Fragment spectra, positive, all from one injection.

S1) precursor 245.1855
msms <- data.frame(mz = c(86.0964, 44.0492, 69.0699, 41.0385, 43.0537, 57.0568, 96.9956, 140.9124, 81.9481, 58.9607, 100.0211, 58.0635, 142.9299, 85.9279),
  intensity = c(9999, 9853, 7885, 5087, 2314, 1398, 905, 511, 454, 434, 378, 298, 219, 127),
  label = c("C5H12N+", "C2H6N+", "C5H9+", "C3H5+", "C3H7+", NA, NA, NA, NA, NA, NA, NA, NA, NA))
Interpretation: C12H25N2O3+; most likely C12H24N2O3 as [M+H]+. No structure assigned. Eluted at 129 s.

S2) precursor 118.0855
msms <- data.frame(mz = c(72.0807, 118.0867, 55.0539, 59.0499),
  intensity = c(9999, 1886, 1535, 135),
  label = c("C4H10N+", "C5H12NO2+ (precursor)", "C4H7+", NA))
Interpretation: Composition C5H12NO2+; not identified further. Likely class: Carboxylic acids and derivatives. Eluted at 66 s.

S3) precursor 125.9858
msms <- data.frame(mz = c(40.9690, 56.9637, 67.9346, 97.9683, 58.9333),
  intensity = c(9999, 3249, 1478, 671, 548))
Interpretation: No annotation. Eluted at 76 s.

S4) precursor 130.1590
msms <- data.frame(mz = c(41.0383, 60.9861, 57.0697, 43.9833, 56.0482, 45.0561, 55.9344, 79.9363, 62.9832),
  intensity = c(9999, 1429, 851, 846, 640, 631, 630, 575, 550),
  label = c("C3H5+", NA, "C4H9+", NA, NA, NA, NA, NA, NA))
Interpretation: Composition C8H20N+; not identified further. Eluted at 133 s.

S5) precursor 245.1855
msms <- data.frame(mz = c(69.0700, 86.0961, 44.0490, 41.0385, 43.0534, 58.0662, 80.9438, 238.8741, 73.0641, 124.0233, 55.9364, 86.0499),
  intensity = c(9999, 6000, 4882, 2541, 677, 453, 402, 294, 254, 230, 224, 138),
  label = c("C5H9+", "C5H12N+", "C2H6N+", "C3H5+", "C3H7+", NA, NA, NA, NA, NA, NA, NA))
Interpretation: C12H25N2O3+; most likely C12H24N2O3 as [M+H]+. No structure assigned. Eluted at 127 s.

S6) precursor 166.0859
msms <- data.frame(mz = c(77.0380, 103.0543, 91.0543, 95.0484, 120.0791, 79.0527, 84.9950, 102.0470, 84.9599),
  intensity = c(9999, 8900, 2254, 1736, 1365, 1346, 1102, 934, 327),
  label = c("C6H5+ phenyl", "C8H7+", "C7H7+ benzyl/tropylium", NA, NA, NA, NA, NA, NA))
Interpretation: Level 2: Phenylalanine | C9H11NO2 | [M+H]+ | c1ccccc1CC(N)C(=O)O. Eluted at 101 s.

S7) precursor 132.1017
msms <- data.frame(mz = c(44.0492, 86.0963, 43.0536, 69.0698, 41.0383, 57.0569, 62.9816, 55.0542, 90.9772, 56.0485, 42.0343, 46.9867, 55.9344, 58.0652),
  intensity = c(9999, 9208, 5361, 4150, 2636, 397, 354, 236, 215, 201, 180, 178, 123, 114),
  label = c("C2H6N+", "C5H12N+", "C3H7+", "C5H9+", "C3H5+", NA, NA, NA, NA, NA, NA, NA, NA, NA))
Interpretation: C6H13NO2, [M+H]+: Leucine or an isomer (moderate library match). CC(C)CC(N)C(=O)O Alternative with the same formula: Isoleucine (CCC(C)C(N)C(=O)O). Eluted at 82 s.

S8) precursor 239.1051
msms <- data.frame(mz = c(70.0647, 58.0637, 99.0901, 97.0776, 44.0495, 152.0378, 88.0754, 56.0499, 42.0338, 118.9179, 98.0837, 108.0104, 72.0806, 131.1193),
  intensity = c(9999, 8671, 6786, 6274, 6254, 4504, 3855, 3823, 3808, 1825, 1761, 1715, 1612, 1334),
  label = c("C4H8N+", NA, NA, NA, "C2H6N+", "C4H10NO3S+", "C4H10NO+", "C3H6N+", "C2H4N+", NA, NA, "C2H6NO2S+", "C4H10N+", NA))
Interpretation: [M+H]+ of C8H18N2O4S: 4-(2-Hydroxyethyl)-1-piperazineethanesulfonic acid, O=S(=O)(O)CCN1CCN(CCO)CC1. Eluted at 64 s.
Chance of each structure for C8H18N2O4S [M+H]+: 96% 4-(2-Hydroxyethyl)-1-piperazineethanesulfonic acid, O=S(=O)(O)CCN1CCN(CCO)CC1; 4% none of these

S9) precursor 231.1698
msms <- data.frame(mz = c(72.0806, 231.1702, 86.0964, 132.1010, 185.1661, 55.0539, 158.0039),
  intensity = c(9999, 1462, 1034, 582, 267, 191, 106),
  label = c("C4H10N+", "C11H23N2O3+ (precursor)", "C5H12N+", "C6H14NO2+", NA, NA, NA))
Interpretation: C11H23N2O3+; most likely C11H22N2O3 as [M+H]+. No structure assigned. Eluted at 111 s.
Chance of each structure for C11H22N2O3 [M+H]+: 8% Valylleucine, CC(C)CC(NC(=O)C(N)C(C)C)C(=O)O; 5% ValylIsoleucine, CCC(C)C(NC(=O)C(N)C(C)C)C(=O)O; 87% none of these

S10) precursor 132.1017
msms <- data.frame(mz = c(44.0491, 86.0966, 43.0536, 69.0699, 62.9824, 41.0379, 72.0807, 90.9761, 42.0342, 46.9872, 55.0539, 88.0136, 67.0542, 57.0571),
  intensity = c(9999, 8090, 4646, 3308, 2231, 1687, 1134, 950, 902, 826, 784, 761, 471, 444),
  label = c("C2H6N+", "C5H12N+", "C3H7+", "C5H9+", NA, "C3H5+", NA, NA, NA, NA, NA, NA, NA, NA))
Interpretation: [M+H]+ of C6H13NO2. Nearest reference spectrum Leucine, CC(C)CC(N)C(=O)O; the fit is partial, so an isomer is as likely. Eluted at 85 s.

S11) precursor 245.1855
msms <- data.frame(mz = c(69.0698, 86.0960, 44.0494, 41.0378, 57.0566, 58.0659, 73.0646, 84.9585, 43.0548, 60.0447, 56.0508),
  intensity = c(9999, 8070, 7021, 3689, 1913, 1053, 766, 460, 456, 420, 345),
  label = c("C5H9+", "C5H12N+", "C2H6N+", "C3H5+", NA, "C3H8N+", "C4H9O+", NA, "C3H7+", "C2H6NO+", NA))
Interpretation: C12H25N2O3+; most likely C12H24N2O3 as [M+H]+. No structure assigned. Likely class: Carboxylic acids and derivatives. Eluted at 123 s.

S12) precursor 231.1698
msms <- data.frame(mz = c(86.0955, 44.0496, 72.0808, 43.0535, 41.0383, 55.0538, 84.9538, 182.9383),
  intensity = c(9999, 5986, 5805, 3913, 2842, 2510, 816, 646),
  label = c("C5H12N+", "C2H6N+", "C4H10N+", "C3H7+", "C3H5+", "C4H7+", NA, NA))
Interpretation: C11H23N2O3+; most likely C11H22N2O3 as [M+H]+. No structure assigned. Likely class: Carboxylic acids and derivatives. Eluted at 108 s.
Chance of each structure for C11H22N2O3 [M+H]+: 22% Leucylvaline, CC(C)CC(N)C(=O)NC(C(=O)O)C(C)C; 4% Valylleucine, CC(C)CC(NC(=O)C(N)C(C)C)C(=O)O; 74% none of these

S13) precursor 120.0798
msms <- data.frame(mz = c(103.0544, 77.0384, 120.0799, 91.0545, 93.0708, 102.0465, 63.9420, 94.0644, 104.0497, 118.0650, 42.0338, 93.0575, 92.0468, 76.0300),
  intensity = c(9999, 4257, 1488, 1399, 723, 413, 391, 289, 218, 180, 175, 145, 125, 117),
  label = c("C8H7+", "C6H5+", "C8H10N+ (precursor)", "C7H7+", "C7H9+", NA, NA, NA, NA, NA, NA, NA, NA, NA))
Interpretation: Composition C8H10N+; not identified further. Eluted at 94 s.

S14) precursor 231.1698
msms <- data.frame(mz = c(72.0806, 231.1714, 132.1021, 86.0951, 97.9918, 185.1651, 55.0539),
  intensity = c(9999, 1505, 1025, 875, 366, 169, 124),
  label = c("C4H10N+", "C11H23N2O3+ (precursor)", "C6H14NO2+", NA, NA, NA, NA))
Interpretation: C11H23N2O3+; most likely C11H22N2O3 as [M+H]+. No structure assigned. Likely class: Carboxylic acids and derivatives. Eluted at 120 s.
Chance of each structure for C11H22N2O3 [M+H]+: 8% Valylleucine, CC(C)CC(NC(=O)C(N)C(C)C)C(=O)O; 5% ValylIsoleucine, CCC(C)C(NC(=O)C(N)C(C)C)C(=O)O; 87% none of these

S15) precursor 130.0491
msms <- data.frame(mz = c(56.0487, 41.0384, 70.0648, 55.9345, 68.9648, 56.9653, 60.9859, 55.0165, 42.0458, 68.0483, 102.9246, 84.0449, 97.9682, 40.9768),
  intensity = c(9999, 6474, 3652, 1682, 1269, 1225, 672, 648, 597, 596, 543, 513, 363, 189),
  label = c("C3H6N+", "C3H5+", NA, NA, NA, NA, NA, NA, NA, "C4H6N+", NA, "C4H6NO+", NA, NA))
Interpretation: C5H8NO3+; most likely C5H7NO3 as [M+H]+. No structure assigned. Likely class: Carboxylic acids and derivatives. Eluted at 70 s.
Chance of each structure: 47% Pyroglutamic acid, O=C1CCC(C(=O)O)N1 as [M+H]+; 13% glutamic acid, NC(CCC(=O)O)C(=O)O as [M+H-H2O]+; 3% 2-amino-3-oxopent-4-enoic acid, C=CC(=O)C(N)C(=O)O as [M+H]+; 37% none of these

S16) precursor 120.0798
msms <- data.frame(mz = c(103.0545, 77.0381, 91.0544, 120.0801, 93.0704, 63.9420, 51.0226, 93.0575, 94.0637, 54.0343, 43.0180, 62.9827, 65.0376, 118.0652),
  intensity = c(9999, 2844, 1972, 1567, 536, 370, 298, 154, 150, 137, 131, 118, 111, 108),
  label = c("C8H7+", "C6H5+", "C7H7+", "C8H10N+ (precursor)", "C7H9+", NA, NA, NA, NA, NA, NA, NA, NA, NA))
Interpretation: Composition C8H10N+; not identified further. Eluted at 95 s.

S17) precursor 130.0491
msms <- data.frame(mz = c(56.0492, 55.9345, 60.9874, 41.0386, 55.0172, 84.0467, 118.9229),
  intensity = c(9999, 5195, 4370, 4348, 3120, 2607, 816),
  label = c("C3H6N+", NA, NA, "C3H5+", "C3H3O+", NA, NA))
Interpretation: C5H8NO3+; most likely C5H7NO3 as [M+H]+. No structure assigned. Likely class: Carboxylic acids and derivatives. Eluted at 88 s.
Chance of each structure: 49% Pyroglutamic acid, O=C1CCC(C(=O)O)N1 as [M+H]+; 13% glutamic acid, NC(CCC(=O)O)C(=O)O as [M+H-H2O]+; 3% 2-amino-3-oxopent-4-enoic acid, C=CC(=O)C(N)C(=O)O as [M+H]+; 35% none of these

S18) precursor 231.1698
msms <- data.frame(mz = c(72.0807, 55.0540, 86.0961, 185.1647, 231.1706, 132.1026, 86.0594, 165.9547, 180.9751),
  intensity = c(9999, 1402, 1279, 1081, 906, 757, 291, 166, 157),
  label = c("C4H10N+", "C4H7+", "C5H12N+", "C10H21N2O+", "C11H23N2O3+ (precursor)", "C6H14NO2+", NA, NA, NA))
Interpretation: C11H23N2O3+; most likely C11H22N2O3 as [M+H]+. No structure assigned. Likely class: Carboxylic acids and derivatives. Eluted at 114 s.
Chance of each structure for C11H22N2O3 [M+H]+: 8% Valylleucine, CC(C)CC(NC(=O)C(N)C(C)C)C(=O)O; 5% ValylIsoleucine, CCC(C)C(NC(=O)C(N)C(C)C)C(=O)O; 87% none of these

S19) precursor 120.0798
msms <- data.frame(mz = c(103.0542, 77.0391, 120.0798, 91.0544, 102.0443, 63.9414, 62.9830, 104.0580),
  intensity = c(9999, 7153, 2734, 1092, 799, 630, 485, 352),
  label = c("C8H7+", "C6H5+", "C8H10N+ (precursor)", "C7H7+", NA, NA, NA, NA))
Interpretation: Composition C8H10N+; not identified further. Eluted at 99 s.

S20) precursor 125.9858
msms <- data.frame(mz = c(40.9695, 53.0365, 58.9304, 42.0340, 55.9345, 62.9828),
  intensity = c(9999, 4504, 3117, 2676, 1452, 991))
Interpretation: Not annotated. Eluted at 116 s.

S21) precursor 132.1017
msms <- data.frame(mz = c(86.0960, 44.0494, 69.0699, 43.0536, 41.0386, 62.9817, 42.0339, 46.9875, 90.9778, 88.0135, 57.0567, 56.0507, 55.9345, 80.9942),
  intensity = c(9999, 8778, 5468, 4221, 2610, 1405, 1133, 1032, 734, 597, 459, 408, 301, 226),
  label = c("C5H12N+", "C2H6N+", "C5H9+", "C3H7+", "C3H5+", NA, NA, NA, NA, NA, NA, NA, NA, NA))
Interpretation: Level 3: C6H13NO2 | [M+H]+ | Leucine or isomer | CC(C)CC(N)C(=O)O The spectrum does not separate it from Isoleucine (CCC(C)C(N)C(=O)O). Eluted at 81 s.

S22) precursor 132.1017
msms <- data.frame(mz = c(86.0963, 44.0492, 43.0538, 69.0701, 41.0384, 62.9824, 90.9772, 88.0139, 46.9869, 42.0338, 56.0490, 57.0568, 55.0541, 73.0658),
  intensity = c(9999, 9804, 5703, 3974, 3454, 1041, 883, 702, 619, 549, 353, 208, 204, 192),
  label = c("C5H12N+", "C2H6N+", "C3H7+", "C5H9+", "C3H5+", NA, NA, NA, NA, NA, NA, NA, NA, "C4H9O+"))
Interpretation: Level 3: C6H13NO2 | [M+H]+ | Leucine or isomer | CC(C)CC(N)C(=O)O Alternative with the same formula: Norleucine (CCCCC(N)C(=O)O). Eluted at 84 s.

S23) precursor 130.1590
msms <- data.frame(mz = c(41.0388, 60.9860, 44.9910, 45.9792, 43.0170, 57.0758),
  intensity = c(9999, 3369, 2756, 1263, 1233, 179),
  label = c("C3H5+", NA, NA, NA, NA, NA))
Interpretation: Composition C8H20N+; not identified further. Eluted at 134 s.

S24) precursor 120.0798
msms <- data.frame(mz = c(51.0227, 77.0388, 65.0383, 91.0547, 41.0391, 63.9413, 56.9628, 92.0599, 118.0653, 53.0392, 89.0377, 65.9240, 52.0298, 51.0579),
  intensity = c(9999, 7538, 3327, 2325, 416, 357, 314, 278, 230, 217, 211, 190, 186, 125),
  label = c("C4H3+", "C6H5+", "C5H5+", "C7H7+", "C3H5+", NA, NA, NA, NA, NA, NA, NA, NA, NA))
Interpretation: Composition C8H10N+; not identified further. Eluted at 95 s.

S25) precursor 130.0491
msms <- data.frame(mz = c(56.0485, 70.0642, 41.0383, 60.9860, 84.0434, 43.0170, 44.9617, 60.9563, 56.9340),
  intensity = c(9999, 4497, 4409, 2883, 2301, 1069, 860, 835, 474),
  label = c("C3H6N+", NA, "C3H5+", NA, "C4H6NO+", "C2H3O+", NA, NA, NA))
Interpretation: Composition C5H8NO3+; not identified further. Likely class: Carboxylic acids and derivatives. Eluted at 74 s.

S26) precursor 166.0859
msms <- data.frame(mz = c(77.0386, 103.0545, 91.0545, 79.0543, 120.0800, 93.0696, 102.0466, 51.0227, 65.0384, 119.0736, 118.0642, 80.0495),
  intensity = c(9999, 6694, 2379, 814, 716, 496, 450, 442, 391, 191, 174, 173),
  label = c("C6H5+ phenyl", "C8H7+", "C7H7+ benzyl/tropylium", "C6H7+ from *c1ccccc1", "C8H10N+ phenylalanine immonium", "C7H9+ from *Cc1ccccc1", NA, "C4H3+", "C5H5+", NA, "C8H8N+", NA))
Interpretation: [M+H]+ of Phenylalanine (C9H11NO2); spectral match. NC(Cc1ccccc1)C(=O)O. Eluted at 93 s.

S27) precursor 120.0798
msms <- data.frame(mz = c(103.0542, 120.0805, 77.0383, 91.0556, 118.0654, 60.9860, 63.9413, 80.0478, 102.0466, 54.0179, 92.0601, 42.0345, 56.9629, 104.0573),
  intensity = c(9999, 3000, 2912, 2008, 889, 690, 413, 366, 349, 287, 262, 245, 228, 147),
  label = c("C8H7+", "C8H10N+ (precursor)", "C6H5+", NA, NA, NA, NA, NA, NA, NA, NA, NA, NA, NA))
Interpretation: Composition C8H10N+; not identified further. Eluted at 97 s.

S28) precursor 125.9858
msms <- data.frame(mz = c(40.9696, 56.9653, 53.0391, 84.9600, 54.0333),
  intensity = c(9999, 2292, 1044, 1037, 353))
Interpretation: Unassigned. Eluted at 133 s.

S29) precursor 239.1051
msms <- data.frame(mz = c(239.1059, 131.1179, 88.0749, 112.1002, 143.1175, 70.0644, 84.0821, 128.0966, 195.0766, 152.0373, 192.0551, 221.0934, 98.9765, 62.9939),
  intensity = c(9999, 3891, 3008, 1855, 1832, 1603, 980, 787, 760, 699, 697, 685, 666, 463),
  label = c("C8H19N2O4S+ (precursor)", "C6H15N2O+", "C4H10NO+", NA, "C7H15N2O+", "C4H8N+", NA, NA, NA, "C4H10NO3S+", NA, NA, NA, NA))
Interpretation: Level 2: 4-(2-Hydroxyethyl)-1-piperazineethanesulfonic acid | C8H18N2O4S | [M+H]+ | O=S(=O)([O-])CCN1CC[NH+](CCO)CC1. Eluted at 64 s.

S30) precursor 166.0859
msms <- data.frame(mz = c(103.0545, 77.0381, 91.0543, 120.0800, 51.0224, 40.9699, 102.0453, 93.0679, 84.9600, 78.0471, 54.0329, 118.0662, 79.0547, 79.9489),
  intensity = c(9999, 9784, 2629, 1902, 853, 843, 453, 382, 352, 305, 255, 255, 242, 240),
  label = c("C8H7+", "C6H5+ phenyl", "C7H7+ benzyl/tropylium", "C8H10N+ phenylalanine immonium", "C4H3+", NA, NA, NA, NA, NA, NA, NA, "C6H7+ from *c1ccccc1", NA))
Interpretation: Level 2: Phenylalanine | C9H11NO2 | [M+H]+ | C(N)(Cc1ccccc1)C(=O)O. Eluted at 99 s.

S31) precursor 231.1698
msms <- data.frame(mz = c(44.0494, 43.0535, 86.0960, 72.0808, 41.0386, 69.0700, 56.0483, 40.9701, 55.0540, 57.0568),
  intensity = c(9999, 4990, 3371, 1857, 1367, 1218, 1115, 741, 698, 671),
  label = c("C2H6N+", "C3H7+", "C5H12N+", "C4H10N+", "C3H5+", "C5H9+", "C3H6N+", NA, "C4H7+", NA))
Interpretation: C11H23N2O3+; most likely C11H22N2O3 as [M+H]+. No structure assigned. Eluted at 107 s.
Chance of each structure for C11H22N2O3 [M+H]+: 22% Leucylvaline, CC(C)CC(N)C(=O)NC(C(=O)O)C(C)C; 4% Valylleucine, CC(C)CC(NC(=O)C(N)C(C)C)C(=O)O; 74% none of these

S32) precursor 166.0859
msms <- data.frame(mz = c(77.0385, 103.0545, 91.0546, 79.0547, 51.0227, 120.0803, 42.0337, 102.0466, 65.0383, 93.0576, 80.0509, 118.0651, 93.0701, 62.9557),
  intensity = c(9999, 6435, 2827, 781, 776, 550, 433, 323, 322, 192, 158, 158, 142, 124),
  label = c("C6H5+ phenyl", "C8H7+", "C7H7+ benzyl/tropylium", "C6H7+ from *c1ccccc1", "C4H3+", "C8H10N+ phenylalanine immonium", "C2H4N+", NA, "C5H5+", NA, NA, "C8H8N+", "C7H9+ from *Cc1ccccc1", NA))
Interpretation: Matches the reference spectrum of Phenylalanine. Formula C9H11NO2, ion [M+H]+, structure NC(Cc1ccccc1)C(=O)O. Eluted at 97 s.

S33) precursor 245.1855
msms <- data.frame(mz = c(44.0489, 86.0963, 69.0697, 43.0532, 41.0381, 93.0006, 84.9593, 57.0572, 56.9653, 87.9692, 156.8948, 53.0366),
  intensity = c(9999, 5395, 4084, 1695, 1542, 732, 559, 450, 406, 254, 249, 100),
  label = c("C2H6N+", "C5H12N+", "C5H9+", "C3H7+", "C3H5+", NA, NA, NA, NA, NA, NA, NA))
Interpretation: C12H25N2O3+; most likely C12H24N2O3 as [M+H]+. No structure assigned. Eluted at 130 s.

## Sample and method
Organism or sample type: Phaeobacter piscinae
MS platform: 6540 Q-TOF LC/MS
Sample: time: 17 h; strain: S26; genome: PRJNA266107
Data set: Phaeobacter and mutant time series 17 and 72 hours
